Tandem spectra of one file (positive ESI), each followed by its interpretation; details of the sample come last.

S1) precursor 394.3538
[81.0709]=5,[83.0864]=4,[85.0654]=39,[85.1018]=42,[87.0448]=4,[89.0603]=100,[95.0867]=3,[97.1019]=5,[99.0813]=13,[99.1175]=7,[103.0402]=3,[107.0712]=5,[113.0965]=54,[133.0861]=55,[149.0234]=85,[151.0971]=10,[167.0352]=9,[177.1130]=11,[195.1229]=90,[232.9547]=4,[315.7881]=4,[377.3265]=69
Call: Ion C21H48NO5+, likely [M+NH4]+ of C21H44O5; structure open. Class: Organooxygen compounds. tR 8.3 min.
Candidates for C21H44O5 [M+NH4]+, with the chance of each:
  0.39 2-[2-[2-(2-tridecoxyethoxy)ethoxy]ethoxy]ethanol, CCCCCCCCCCCCCOCCOCCOCCOCCO
  0.11 2-[2-[2-[2-(11-methyldodecoxy)ethoxy]ethoxy]ethoxy]ethanol, CC(C)CCCCCCCCCCOCCOCCOCCOCCO
  0.03 CCCCCCCCCC(C)CCOCCOCCOCCOCCO (in silico)
  0.47 other
Assigned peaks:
  m/z 81.0709 C6H9+
  m/z 85.0654 C5H9O+
  m/z 85.1018 C6H13+
  m/z 87.0448 C4H7O2+
  m/z 97.1019 C7H13+
  m/z 99.0813 C6H11O+
  m/z 99.1175 C7H15+
  m/z 107.0712 C4H11O3+
  m/z 113.0965 C7H13O+
  m/z 151.0971 C6H15O4+
  m/z 195.1229 C8H19O5+ (C13H29N lost)
  m/z 377.3265 C21H45O5+ (NH3 lost)

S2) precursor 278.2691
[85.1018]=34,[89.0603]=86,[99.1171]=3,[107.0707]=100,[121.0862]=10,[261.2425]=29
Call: Ion C15H36NO3+, likely [M+NH4]+ of C15H32O3; structure open. Class: Organooxygen compounds. tR 8.1 min.
Candidates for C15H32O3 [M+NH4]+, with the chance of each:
  0.40 2-(2-undecoxyethoxy)ethanol, CCCCCCCCCCCOCCOCCO
  0.05 2-[2-(9-methyldecoxy)ethoxy]ethanol, CC(C)CCCCCCCCOCCOCCO
  0.55 other
Assigned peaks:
  m/z 85.1018 C6H13+ (C9H23NO3 lost)
  m/z 107.0707 C4H11O3+ (C11H25N lost)
  m/z 121.0862 C5H13O3+ (C10H23N lost)
  m/z 261.2425 C15H33O3+ (NH3 lost)

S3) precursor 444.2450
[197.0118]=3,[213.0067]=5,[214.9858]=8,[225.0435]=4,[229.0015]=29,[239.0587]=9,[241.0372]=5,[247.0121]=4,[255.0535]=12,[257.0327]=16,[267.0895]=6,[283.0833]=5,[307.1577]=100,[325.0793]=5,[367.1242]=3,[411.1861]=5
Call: No annotation. tR 8.9 min.

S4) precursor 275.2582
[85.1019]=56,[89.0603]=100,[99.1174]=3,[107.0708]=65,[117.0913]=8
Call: The ion is C16H35O3+. Class: Organooxygen compounds. tR 8.3 min.
Assigned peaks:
  m/z 85.1019 C6H13+ (C10H22O3 lost)
  m/z 107.0708 C4H11O3+ (C12H24 lost)
  m/z 117.0913 C6H13O2+ (C10H22O lost)

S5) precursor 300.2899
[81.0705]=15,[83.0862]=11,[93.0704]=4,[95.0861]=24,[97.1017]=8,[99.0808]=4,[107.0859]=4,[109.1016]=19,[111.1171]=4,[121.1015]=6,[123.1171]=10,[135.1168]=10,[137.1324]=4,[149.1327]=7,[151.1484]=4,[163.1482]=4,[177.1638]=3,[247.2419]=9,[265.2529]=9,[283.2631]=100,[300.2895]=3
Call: Ion C18H38NO2+, likely [M+NH4]+ of C18H34O2; structure open. tR 8.3 min.
Assigned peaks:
  m/z 81.0705 C6H9+
  m/z 83.0862 C6H11+
  m/z 93.0704 C7H9+
  m/z 95.0861 C7H11+
  m/z 97.1017 C7H13+
  m/z 109.1016 C8H13+ (C10H25NO2 lost)
  m/z 111.1171 C8H15+ (C10H23NO2 lost)
  m/z 121.1015 C9H13+ (C9H25NO2 lost)
  m/z 123.1171 C9H15+ (C9H23NO2 lost)
  m/z 135.1168 C10H15+ (C8H23NO2 lost)
  m/z 137.1324 C10H17+ (C8H21NO2 lost)
  m/z 149.1327 C11H17+ (C7H21NO2 lost)
  m/z 247.2419 C18H31+ (2 H2O + NH3 lost)
  m/z 265.2529 C18H33O+ (H2O + NH3 lost)
  m/z 283.2631 C18H35O2+ (NH3 lost)
  m/z 300.2895 C18H38NO2+ precursor

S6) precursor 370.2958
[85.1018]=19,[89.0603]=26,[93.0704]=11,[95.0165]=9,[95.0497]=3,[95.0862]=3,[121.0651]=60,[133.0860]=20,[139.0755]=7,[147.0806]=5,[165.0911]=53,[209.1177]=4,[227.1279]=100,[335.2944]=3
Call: Ion C21H40NO4+, likely [M+NH4]+ of C21H36O4; structure open. Class: Phenol ethers. tR 8.1 min.
Candidates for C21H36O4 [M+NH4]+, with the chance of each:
  0.29 CCCCCCC(C)(C)c1ccc(OCCOCCOCCO)cc1
  0.71 other
Assigned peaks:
  m/z 85.1018 C6H13+
  m/z 93.0704 C7H9+
  m/z 121.0651 C8H9O+
  m/z 139.0755 C8H11O2+
  m/z 147.0806 C10H11O+
  m/z 165.0911 C10H13O2+
  m/z 227.1279 C12H19O4+ (C9H21N lost)

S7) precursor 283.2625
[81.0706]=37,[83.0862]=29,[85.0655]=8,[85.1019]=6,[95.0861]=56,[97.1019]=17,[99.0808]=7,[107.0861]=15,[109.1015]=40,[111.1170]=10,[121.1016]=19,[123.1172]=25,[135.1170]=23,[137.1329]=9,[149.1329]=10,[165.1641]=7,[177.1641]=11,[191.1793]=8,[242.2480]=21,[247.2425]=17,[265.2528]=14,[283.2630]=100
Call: Tentative: FA 18:1 (C18H34O2, [M+H]+). (fatty acid) Co-elutes with S5, which gives this ion as a fragment: possibly formed in the source. tR 8.3 min.
Assigned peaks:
  m/z 81.0706 C6H9+
  m/z 83.0862 C6H11+
  m/z 85.0655 C5H9O+ (C13H26O lost)
  m/z 85.1019 C6H13+ (C12H22O2 lost)
  m/z 95.0861 C7H11+ (C11H24O2 lost)
  m/z 97.1019 C7H13+ (C11H22O2 lost)
  m/z 99.0808 C6H11O+ (C12H24O lost)
  m/z 107.0861 C8H11+ (C10H24O2 lost)
  m/z 109.1015 C8H13+ (C10H22O2 lost)
  m/z 111.1170 C8H15+ (C10H20O2 lost)
  m/z 121.1016 C9H13+ (C9H22O2 lost)
  m/z 123.1172 C9H15+ (C9H20O2 lost)
  m/z 135.1170 C10H15+ (C8H20O2 lost)
  m/z 137.1329 C10H17+ (C8H18O2 lost)
  m/z 149.1329 C11H17+ (C7H18O2 lost)
  m/z 247.2425 C18H31+ (2 H2O lost)
  m/z 265.2528 C18H33O+ (H2O lost)
  m/z 283.2630 C18H35O2+ precursor

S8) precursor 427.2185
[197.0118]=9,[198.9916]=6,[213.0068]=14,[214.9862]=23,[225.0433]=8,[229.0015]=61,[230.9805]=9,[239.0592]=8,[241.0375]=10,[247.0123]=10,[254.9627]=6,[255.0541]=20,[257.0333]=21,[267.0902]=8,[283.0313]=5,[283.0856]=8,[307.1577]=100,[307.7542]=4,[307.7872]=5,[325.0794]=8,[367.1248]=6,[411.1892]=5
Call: Unknown. tR 8.8 min.

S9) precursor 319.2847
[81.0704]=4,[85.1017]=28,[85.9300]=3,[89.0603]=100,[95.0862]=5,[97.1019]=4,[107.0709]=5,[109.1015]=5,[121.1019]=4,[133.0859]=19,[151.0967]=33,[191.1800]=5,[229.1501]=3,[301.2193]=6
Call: [M+H]+ of C18H38O4. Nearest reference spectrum Triethylene Glycol Monododecyl Ether, O(CCCCCCCCCCCC)CCOCCOCCO; the fit is partial, so an isomer is as likely. Chain isomers are possible. tR 8.3 min.
Assigned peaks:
  m/z 85.1017 C6H13+
  m/z 97.1019 C7H13+
  m/z 107.0709 C4H11O3+
  m/z 151.0967 C6H15O4+ (C12H24 lost)

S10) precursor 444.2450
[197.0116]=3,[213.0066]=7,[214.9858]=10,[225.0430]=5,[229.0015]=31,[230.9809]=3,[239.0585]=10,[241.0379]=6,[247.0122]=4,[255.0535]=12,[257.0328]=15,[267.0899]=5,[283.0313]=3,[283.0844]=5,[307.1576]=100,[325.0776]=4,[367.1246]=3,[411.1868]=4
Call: Unknown. tR 8.7 min.

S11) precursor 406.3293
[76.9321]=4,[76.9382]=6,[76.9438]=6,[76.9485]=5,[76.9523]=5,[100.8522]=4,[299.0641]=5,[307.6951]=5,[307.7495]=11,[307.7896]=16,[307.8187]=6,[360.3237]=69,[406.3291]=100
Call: The ion is C23H45NNaO3+. Another ion of the same compound would help confirm this. tR 8.9 min.
Assigned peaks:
  m/z 360.3237 C22H43NNaO+ (CH2O2 lost)
  m/z 406.3291 C23H45NNaO3+ precursor

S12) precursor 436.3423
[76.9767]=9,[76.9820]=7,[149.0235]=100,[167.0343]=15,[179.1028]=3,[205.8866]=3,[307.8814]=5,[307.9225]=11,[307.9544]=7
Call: The ion is C26H46NO4+. Class: Benzene and substituted derivatives. tR 9.6 min.
Candidates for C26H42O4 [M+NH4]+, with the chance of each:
  0.17 Dinonyl phthalate, CCCCCCCCCOC(=O)c1ccccc1C(=O)OCCCCCCCCC
  0.09 2-octadecoxycarbonylbenzoic acid, CCCCCCCCCCCCCCCCCCOC(=O)c1ccccc1C(=O)O
  0.06 Octyl decyl phthalate, CCCCCCCCCCOC(=O)c1ccccc1C(=O)OCCCCCCCC
  0.05 bis(2-ethylheptyl) benzene-1,2-dicarboxylate, CCCCCC(CC)COC(=O)c1ccccc1C(=O)OCC(CC)CCCCC
  0.05 2-(16-methylheptadecan-7-yloxycarbonyl)benzoic acid, CCCCCCC(CCCCCCCCC(C)C)OC(=O)c1ccccc1C(=O)O
  0.58 other
Assigned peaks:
  m/z 149.0235 C8H5O3+
  m/z 167.0343 C8H7O4+

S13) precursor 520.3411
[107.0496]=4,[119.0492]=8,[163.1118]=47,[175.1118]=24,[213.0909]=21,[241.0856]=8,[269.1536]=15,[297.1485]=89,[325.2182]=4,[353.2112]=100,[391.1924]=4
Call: Ion C33H46NO4+, likely [M+NH4]+ of C33H42O4; structure open. tR 8.6 min.
Assigned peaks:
  m/z 119.0492 C8H7O+
  m/z 163.1118 C11H15O+
  m/z 175.1118 C12H15O+
  m/z 213.0909 C14H13O2+
  m/z 241.0856 C15H13O3+
  m/z 269.1536 C18H21O2+
  m/z 297.1485 C19H21O3+
  m/z 353.2112 C23H29O3+ (C10H17NO lost)

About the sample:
Acquired on: Q Exactive
Sample: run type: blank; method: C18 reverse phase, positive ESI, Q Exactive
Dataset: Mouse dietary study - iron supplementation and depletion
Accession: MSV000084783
